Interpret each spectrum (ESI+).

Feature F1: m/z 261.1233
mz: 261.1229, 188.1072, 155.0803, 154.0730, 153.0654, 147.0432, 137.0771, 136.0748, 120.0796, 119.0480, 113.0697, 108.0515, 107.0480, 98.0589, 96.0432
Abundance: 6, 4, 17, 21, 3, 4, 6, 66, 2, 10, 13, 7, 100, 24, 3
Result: Fragments: 155.0803 C7H11N2O2+, 136.0748 C8H10NO+, 107.0480 C7H7O+, 98.0589 C5H8NO+. [M+H]+, C14H16N2O3, O=C1C(Cc2ccc(O)cc2)N=C(O)C2CCCN12, cyclo(tyrosyl-prolyl) [level 2]. (Organic acids and derivatives / Carboxylic acids and derivatives). RT 2.3 min.

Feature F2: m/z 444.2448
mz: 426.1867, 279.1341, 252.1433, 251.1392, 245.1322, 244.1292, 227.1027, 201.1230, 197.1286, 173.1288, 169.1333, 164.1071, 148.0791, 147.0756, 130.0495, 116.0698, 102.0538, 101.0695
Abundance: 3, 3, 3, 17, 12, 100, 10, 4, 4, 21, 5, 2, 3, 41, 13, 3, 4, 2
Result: Fragment formulas: 173.1288 C8H17N2O2+, 169.1333 C9H17N2O+, 147.0756 C5H11N2O3+, 130.0495 C5H8NO3+. Ion C19H34N5O7+, likely [M+H]+ of C19H33N5O7; structure open. RT 2.4 min.

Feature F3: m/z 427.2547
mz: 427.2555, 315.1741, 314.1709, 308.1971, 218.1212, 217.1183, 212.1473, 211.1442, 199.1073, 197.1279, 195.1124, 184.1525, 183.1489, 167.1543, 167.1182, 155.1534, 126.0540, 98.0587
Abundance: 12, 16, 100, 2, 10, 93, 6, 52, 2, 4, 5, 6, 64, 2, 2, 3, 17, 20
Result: Fragment formulas: 183.1489 C10H19N2O+, 98.0587 C5H8NO+. Ion C20H35N4O6+, likely [M+H]+ of C20H34N4O6; structure open. Likely class: Polypeptides. RT 2.4 min.
Possible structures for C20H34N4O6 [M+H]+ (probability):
12% CC(C)CC(N)C(=O)N1CCCC1C(=O)N1CCCC1C(=O)NC(C(=O)O)C(C)O (in silico)
8% CCC(C)C(N)C(=O)N1CCCC1C(=O)N1CCCC1C(=O)NC(C(=O)O)C(C)O (in silico)
80% other

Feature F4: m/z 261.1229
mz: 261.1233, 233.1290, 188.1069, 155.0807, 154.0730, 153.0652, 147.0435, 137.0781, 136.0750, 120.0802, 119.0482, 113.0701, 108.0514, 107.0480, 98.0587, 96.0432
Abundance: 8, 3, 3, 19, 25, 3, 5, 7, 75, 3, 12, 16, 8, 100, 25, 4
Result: Fragment formulas: 136.0750 C8H10NO+, 107.0480 C7H7O+, 98.0587 C5H8NO+. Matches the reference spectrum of cyclo(tyrosyl-prolyl). Formula C14H16N2O3, ion [M+H]+, structure C1CCN2C(=O)C(Cc3ccc(O)cc3)N=C(O)C12. Class: Organic acids and derivatives / Carboxylic acids and derivatives. RT 2.4 min.

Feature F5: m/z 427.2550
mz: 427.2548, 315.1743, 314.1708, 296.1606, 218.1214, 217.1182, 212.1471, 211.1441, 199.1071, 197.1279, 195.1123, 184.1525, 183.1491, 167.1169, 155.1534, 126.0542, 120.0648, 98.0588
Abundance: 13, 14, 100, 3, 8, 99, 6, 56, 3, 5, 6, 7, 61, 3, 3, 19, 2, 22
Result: Ion C20H35N4O6+, likely [M+H]+ of C20H34N4O6; structure open. Likely class: Polypeptides. RT 2.5 min.
Possible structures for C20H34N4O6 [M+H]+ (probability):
12% CC(C)CC(N)C(=O)N1CCCC1C(=O)N1CCCC1C(=O)NC(C(=O)O)C(C)O (in silico)
8% CCC(C)C(N)C(=O)N1CCCC1C(=O)N1CCCC1C(=O)NC(C(=O)O)C(C)O (in silico)
80% other

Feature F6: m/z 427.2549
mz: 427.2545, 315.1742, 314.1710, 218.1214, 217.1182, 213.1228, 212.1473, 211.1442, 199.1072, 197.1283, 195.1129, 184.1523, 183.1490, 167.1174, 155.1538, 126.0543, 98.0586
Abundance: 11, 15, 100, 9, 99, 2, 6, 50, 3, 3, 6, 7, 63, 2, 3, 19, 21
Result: Fragment formulas: 183.1490 C10H19N2O+, 98.0586 C5H8NO+. Ion C20H35N4O6+, likely [M+H]+ of C20H34N4O6; structure open. Likely class: Polypeptides. RT 2.6 min.
Possible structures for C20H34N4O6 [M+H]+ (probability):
12% CC(C)CC(N)C(=O)N1CCCC1C(=O)N1CCCC1C(=O)NC(C(=O)O)C(C)O (in silico)
8% CCC(C)C(N)C(=O)N1CCCC1C(=O)N1CCCC1C(=O)NC(C(=O)O)C(C)O (in silico)
80% other

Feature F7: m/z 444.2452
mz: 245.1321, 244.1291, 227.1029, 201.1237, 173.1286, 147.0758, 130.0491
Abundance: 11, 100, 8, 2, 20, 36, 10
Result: Ion C19H34N5O7+, likely [M+H]+ of C19H33N5O7; structure open. RT 2.6 min.
Possible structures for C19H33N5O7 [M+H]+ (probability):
13% CCC(C)C(NC(=O)C(N)CO)C(=O)N1CCCC1C(=O)NC(CCC(N)=O)C(=O)O (in silico)
6% CC(C)CC(NC(=O)C(N)CO)C(=O)N1CCCC1C(=O)NC(CCC(N)=O)C(=O)O (in silico)
81% other

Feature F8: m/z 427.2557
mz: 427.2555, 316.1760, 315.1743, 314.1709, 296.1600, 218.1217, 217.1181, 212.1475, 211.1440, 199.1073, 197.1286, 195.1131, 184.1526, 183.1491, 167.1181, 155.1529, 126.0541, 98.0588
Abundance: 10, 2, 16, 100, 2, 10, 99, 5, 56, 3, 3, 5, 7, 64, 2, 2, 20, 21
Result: Ion C20H35N4O6+, likely [M+H]+ of C20H34N4O6; structure open. Likely class: Polypeptides. RT 2.6 min.
Possible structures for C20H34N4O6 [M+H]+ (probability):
12% CC(C)CC(N)C(=O)N1CCCC1C(=O)N1CCCC1C(=O)NC(C(=O)O)C(C)O (in silico)
8% CCC(C)C(N)C(=O)N1CCCC1C(=O)N1CCCC1C(=O)NC(C(=O)O)C(C)O (in silico)
80% other

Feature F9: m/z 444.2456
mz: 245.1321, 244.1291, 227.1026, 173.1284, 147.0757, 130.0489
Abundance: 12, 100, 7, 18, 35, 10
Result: Ion C19H34N5O7+, likely [M+H]+ of C19H33N5O7; structure open. RT 2.6 min.
Possible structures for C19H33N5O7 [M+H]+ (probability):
13% CCC(C)C(NC(=O)C(N)CO)C(=O)N1CCCC1C(=O)NC(CCC(N)=O)C(=O)O (in silico)
6% CC(C)CC(NC(=O)C(N)CO)C(=O)N1CCCC1C(=O)NC(CCC(N)=O)C(=O)O (in silico)
81% other

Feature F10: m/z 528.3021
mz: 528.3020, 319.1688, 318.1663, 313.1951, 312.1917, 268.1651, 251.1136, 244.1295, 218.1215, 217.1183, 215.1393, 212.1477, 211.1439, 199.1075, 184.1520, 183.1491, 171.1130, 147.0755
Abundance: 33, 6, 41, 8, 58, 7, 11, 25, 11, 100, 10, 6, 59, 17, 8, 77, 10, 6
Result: Ion C24H42N5O8+, likely [M+H]+ of C24H41N5O8; structure open. Likely class: Polypeptides. RT 3.1 min.
Possible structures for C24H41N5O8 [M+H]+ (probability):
13% CC(C)CC(NC(=O)C1CCCN1)C(=O)NC(C(=O)N1CCCC1C(=O)NC(C(=O)O)C(C)O)C(C)O (in silico)
5% CCC(C)C(NC(=O)C1CCCN1)C(=O)NC(C(=O)N1CCCC1C(=O)NC(C(=O)O)C(C)O)C(C)O (in silico)
82% other

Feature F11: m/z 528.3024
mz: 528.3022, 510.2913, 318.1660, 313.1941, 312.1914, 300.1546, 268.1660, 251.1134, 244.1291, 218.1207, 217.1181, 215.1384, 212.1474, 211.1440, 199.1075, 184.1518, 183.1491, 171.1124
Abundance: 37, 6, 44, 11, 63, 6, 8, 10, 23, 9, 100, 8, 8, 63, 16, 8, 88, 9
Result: Ion C24H42N5O8+, likely [M+H]+ of C24H41N5O8; structure open. Likely class: Polypeptides. RT 3.1 min.
Possible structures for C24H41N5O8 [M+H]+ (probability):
13% CC(C)CC(NC(=O)C1CCCN1)C(=O)NC(C(=O)N1CCCC1C(=O)NC(C(=O)O)C(C)O)C(C)O (in silico)
5% CCC(C)C(NC(=O)C1CCCN1)C(=O)NC(C(=O)N1CCCC1C(=O)NC(C(=O)O)C(C)O)C(C)O (in silico)
82% other

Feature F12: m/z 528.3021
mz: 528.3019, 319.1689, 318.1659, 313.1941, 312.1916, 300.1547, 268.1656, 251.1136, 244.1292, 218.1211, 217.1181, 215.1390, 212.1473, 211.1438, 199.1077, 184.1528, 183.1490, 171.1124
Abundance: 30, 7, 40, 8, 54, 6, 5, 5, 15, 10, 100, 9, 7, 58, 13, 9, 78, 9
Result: Ion C24H42N5O8+, likely [M+H]+ of C24H41N5O8; structure open. RT 3.2 min.
Possible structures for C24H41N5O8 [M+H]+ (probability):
13% CC(C)CC(NC(=O)C1CCCN1)C(=O)NC(C(=O)N1CCCC1C(=O)NC(C(=O)O)C(C)O)C(C)O (in silico)
5% CCC(C)C(NC(=O)C1CCCN1)C(=O)NC(C(=O)N1CCCC1C(=O)NC(C(=O)O)C(C)O)C(C)O (in silico)
82% other

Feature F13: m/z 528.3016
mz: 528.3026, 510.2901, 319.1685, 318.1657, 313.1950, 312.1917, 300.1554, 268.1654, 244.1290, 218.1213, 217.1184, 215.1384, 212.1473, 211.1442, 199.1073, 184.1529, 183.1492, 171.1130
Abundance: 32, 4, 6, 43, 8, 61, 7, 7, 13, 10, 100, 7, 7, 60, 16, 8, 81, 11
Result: Ion C24H42N5O8+, likely [M+H]+ of C24H41N5O8; structure open. Likely class: Polypeptides. RT 3.2 min.
Possible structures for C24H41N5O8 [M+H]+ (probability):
13% CC(C)CC(NC(=O)C1CCCN1)C(=O)NC(C(=O)N1CCCC1C(=O)NC(C(=O)O)C(C)O)C(C)O (in silico)
5% CCC(C)C(NC(=O)C1CCCN1)C(=O)NC(C(=O)N1CCCC1C(=O)NC(C(=O)O)C(C)O)C(C)O (in silico)
82% other

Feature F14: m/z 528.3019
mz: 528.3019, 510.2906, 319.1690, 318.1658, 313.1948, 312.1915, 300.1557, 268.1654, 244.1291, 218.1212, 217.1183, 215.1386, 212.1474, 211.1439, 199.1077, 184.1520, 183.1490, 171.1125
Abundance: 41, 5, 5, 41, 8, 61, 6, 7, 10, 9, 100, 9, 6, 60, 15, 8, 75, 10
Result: Peaks explained: 312.1915 C15H26N3O4+, 183.1490 C10H19N2O+. Ion C24H42N5O8+, likely [M+H]+ of C24H41N5O8; structure open. RT 3.2 min.
Possible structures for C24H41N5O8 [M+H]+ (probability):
13% CC(C)CC(NC(=O)C1CCCN1)C(=O)NC(C(=O)N1CCCC1C(=O)NC(C(=O)O)C(C)O)C(C)O (in silico)
5% CCC(C)C(NC(=O)C1CCCN1)C(=O)NC(C(=O)N1CCCC1C(=O)NC(C(=O)O)C(C)O)C(C)O (in silico)
82% other

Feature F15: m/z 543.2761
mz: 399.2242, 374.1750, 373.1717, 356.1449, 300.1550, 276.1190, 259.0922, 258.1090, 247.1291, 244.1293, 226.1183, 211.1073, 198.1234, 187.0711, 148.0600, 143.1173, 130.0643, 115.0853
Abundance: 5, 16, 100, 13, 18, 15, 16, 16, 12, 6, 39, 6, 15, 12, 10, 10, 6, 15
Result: Peaks explained: 211.1073 C10H15N2O3+, 198.1234 C9H16N3O2+, 143.1173 C7H15N2O+, 130.0643 C9H8N+, 115.0853 C5H11N2O+. Ion C23H39N6O9+, likely [M+H]+ of C23H38N6O9; structure open. RT 3.3 min.

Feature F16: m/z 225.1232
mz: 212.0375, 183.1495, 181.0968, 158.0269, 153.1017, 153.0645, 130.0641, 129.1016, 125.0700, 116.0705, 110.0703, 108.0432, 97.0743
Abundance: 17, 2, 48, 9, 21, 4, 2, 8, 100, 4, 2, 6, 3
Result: Assigned ions: 181.0968 C9H13N2O2+, 153.1017 C8H13N2O+, 129.1016 C6H13N2O+, 125.0700 C6H9N2O+. Composition C11H17N2O3+; not identified further. RT 3.4 min.

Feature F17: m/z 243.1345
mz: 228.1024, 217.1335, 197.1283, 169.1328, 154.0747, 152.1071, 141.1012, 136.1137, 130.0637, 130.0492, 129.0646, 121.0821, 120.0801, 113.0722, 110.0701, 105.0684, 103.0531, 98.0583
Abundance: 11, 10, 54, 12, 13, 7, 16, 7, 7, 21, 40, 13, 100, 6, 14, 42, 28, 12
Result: Ion C11H19N2O4+, likely [M+H]+ of C11H18N2O4; structure open. RT 3.4 min.

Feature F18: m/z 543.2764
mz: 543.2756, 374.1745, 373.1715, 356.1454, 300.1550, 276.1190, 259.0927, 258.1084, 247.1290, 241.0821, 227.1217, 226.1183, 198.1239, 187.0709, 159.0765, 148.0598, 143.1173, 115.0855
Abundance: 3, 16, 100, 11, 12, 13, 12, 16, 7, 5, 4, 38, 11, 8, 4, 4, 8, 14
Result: Ion C23H39N6O9+, likely [M+H]+ of C23H38N6O9; structure open. RT 3.4 min.

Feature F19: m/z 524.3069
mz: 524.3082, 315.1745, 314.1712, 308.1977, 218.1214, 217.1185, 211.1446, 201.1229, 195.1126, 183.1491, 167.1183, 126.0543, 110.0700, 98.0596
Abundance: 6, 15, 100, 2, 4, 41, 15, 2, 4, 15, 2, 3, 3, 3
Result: Ion C25H42N5O7+, likely [M+H]+ of C25H41N5O7; structure open. Likely class: Polypeptides. RT 3.4 min.
Possible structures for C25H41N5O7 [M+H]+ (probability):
16% CCC(C)C(NC(=O)C1CCCN1)C(=O)N1CCCC1C(=O)N1CCCC1C(=O)NC(C(=O)O)C(C)O (in silico)
8% CC(C)CC(NC(=O)C1CCCN1)C(=O)N1CCCC1C(=O)N1CCCC1C(=O)NC(C(=O)O)C(C)O (in silico)
76% other

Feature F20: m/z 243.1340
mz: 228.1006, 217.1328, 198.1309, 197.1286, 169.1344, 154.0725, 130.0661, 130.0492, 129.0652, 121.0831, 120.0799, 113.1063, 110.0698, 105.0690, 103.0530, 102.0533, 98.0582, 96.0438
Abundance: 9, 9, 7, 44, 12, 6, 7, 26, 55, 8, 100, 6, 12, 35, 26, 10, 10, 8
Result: Fragment formulas: 197.1286 C10H17N2O2+, 129.0652 C5H9N2O2+, 105.0690 C8H9+. Ion C11H19N2O4+, likely [M+H]+ of C11H18N2O4; structure open. RT 3.5 min.

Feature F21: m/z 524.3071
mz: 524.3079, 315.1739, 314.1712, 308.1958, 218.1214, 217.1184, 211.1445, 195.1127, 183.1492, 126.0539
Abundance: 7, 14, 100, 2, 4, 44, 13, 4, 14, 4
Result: Ion C25H42N5O7+, likely [M+H]+ of C25H41N5O7; structure open. Likely class: Polypeptides. RT 3.5 min.
Possible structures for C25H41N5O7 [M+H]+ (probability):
16% CCC(C)C(NC(=O)C1CCCN1)C(=O)N1CCCC1C(=O)N1CCCC1C(=O)NC(C(=O)O)C(C)O (in silico)
8% CC(C)CC(NC(=O)C1CCCN1)C(=O)N1CCCC1C(=O)N1CCCC1C(=O)NC(C(=O)O)C(C)O (in silico)
76% other

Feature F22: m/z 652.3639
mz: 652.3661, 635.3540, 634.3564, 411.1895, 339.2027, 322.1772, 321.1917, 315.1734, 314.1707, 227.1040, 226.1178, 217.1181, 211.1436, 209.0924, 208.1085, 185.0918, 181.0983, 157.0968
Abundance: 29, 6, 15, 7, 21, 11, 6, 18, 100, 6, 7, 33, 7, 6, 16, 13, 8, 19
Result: Ion C30H50N7O9+, likely [M+H]+ of C30H49N7O9; structure open. Likely class: Polypeptides. RT 3.7 min.

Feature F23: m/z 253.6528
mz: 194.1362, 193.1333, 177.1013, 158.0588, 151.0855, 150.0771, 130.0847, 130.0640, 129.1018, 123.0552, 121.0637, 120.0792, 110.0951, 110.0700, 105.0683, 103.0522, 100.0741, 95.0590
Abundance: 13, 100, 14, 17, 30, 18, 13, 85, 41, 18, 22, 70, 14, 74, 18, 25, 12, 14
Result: Unassigned. RT 3.7 min.

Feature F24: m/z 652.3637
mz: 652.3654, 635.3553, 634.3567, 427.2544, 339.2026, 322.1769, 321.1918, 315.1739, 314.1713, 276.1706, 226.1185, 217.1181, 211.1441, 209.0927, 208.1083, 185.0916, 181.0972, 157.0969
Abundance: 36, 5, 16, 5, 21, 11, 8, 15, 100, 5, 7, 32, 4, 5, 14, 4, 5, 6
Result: Main product ions: 634.3567 C30H48N7O8+, 181.0972 C9H13N2O2+, 157.0969 C7H13N2O2+. Ion C30H50N7O9+, likely [M+H]+ of C30H49N7O9; structure open. Likely class: Polypeptides. RT 3.8 min.
Possible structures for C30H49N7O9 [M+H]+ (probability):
16% CC(C)CC(NC(=O)C1CCCN1C(=O)C(N)CCC(N)=O)C(=O)N1CCCC1C(=O)N1CCCC1C(=O)NC(C(=O)O)C(C)O (in silico)
84% other

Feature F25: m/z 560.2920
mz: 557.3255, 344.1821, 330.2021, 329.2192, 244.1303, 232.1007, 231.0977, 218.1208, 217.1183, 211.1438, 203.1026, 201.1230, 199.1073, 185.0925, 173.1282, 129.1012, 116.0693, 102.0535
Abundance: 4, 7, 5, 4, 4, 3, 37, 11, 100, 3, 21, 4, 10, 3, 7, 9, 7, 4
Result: Ion C24H42N5O10+, likely [M+H]+ of C24H41N5O10; structure open. Likely class: Polypeptides. RT 3.8 min.
Possible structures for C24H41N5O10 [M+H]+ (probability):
12% CCC(C)C(NC(=O)C(CCC(=O)O)NC(=O)C(N)C(C)O)C(=O)N1CCCC1C(=O)NC(C(=O)O)C(C)O (in silico)
7% CC(C)CC(NC(=O)C(CCC(=O)O)NC(=O)C(N)C(C)O)C(=O)N1CCCC1C(=O)NC(C(=O)O)C(C)O (in silico)
81% other

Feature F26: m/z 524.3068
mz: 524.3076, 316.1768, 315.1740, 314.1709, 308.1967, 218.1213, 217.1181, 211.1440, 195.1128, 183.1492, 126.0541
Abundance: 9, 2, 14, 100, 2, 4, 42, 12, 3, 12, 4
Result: Ion C25H42N5O7+, likely [M+H]+ of C25H41N5O7; structure open. Likely class: Polypeptides. RT 3.8 min.
Possible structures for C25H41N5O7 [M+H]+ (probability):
16% CCC(C)C(NC(=O)C1CCCN1)C(=O)N1CCCC1C(=O)N1CCCC1C(=O)NC(C(=O)O)C(C)O (in silico)
8% CC(C)CC(NC(=O)C1CCCN1)C(=O)N1CCCC1C(=O)N1CCCC1C(=O)NC(C(=O)O)C(C)O (in silico)
76% other

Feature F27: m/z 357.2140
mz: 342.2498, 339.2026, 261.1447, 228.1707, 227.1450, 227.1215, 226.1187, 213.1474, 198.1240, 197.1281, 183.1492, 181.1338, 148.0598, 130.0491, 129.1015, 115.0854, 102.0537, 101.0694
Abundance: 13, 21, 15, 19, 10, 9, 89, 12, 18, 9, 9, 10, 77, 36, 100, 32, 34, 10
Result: Ion C16H29N4O5+, likely [M+H]+ of C16H28N4O5; structure open. RT 3.9 min.
Possible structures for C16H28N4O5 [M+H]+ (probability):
17% Pro-Gln-Ile, CCC(C)C(NC(=O)C(CCC(N)=O)NC(=O)C1CCCN1)C(=O)O
83% other

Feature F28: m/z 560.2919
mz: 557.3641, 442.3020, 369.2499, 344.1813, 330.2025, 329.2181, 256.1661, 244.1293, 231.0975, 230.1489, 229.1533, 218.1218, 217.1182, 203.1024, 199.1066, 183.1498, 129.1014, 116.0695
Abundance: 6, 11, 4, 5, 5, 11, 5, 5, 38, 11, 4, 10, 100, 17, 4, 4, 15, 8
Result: Ion C24H42N5O10+, likely [M+H]+ of C24H41N5O10; structure open. Likely class: Polypeptides. RT 3.9 min.

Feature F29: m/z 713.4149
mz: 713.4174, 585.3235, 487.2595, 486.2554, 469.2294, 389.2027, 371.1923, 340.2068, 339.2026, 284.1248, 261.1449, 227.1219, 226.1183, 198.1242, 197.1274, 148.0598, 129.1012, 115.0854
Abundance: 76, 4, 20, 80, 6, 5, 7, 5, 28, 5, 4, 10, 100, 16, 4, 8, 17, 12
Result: Main product ions: 486.2554 C21H36N5O8+, 197.1274 C10H17N2O2+, 129.1012 C6H13N2O+, 115.0854 C5H11N2O+. Ion C32H57N8O10+, likely [M+H]+ of C32H56N8O10; structure open. Likely class: Carboxylic acids and derivatives. RT 3.9 min.
Possible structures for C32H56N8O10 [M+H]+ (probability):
8% CC(C)CC(NC(=O)C(CCC(N)=O)NC(=O)C1CCCN1C(=O)C(NC(=O)C(N)CCCCN)C(C)C)C(=O)NC(CCC(=O)O)C(=O)O (in silico)
3% CCC(C)C(NC(=O)C(CCC(N)=O)NC(=O)C1CCCN1C(=O)C(NC(=O)C(N)CCCCN)C(C)C)C(=O)NC(CCC(=O)O)C(=O)O (in silico)
89% other

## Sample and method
Source: Photorhabdus or Xenorhabdus
MS platform: impact
Preparation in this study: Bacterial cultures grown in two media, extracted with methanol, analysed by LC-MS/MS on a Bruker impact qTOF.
Extract: methanol
Method: Bruker impact qTOF LC-MS/MS
Material: bacterial culture extract
Study: PhotoXeno Thai screen
